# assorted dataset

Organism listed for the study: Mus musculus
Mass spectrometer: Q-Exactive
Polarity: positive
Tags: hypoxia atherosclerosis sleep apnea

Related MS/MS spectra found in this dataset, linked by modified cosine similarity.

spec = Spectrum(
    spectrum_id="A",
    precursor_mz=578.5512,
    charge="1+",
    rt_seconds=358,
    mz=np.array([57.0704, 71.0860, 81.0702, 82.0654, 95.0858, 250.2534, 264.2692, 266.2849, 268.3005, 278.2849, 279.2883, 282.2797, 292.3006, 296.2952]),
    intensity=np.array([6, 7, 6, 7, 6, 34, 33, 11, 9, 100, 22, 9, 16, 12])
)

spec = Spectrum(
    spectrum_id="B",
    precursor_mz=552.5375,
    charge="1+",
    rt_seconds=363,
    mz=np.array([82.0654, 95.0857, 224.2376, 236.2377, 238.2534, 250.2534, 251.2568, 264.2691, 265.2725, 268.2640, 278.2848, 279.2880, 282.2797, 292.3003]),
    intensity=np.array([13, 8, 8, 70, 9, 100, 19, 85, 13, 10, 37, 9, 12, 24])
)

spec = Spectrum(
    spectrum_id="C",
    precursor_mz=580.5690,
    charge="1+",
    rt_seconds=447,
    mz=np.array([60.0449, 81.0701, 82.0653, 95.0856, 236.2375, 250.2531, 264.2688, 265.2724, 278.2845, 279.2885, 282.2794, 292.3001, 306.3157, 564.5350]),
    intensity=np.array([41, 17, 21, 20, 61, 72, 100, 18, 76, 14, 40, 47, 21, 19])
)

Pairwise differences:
C vs B: delta m/z 28.0315, +C2H4
A vs B: delta m/z 26.0137, +C2H2

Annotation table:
B: Lipid: Cer 35:1;O2 (C35H69NO3, [M+H]+).
C: [M+H]+ of Cer 37:1;O2, C37H73NO3 (rule-based lipid annotation). Sum composition; the individual chains are not resolved.
A: Fragments are those of a ceramide. Mass fits Cer 37:2;O2, C37H71NO3, as [M+H]+.
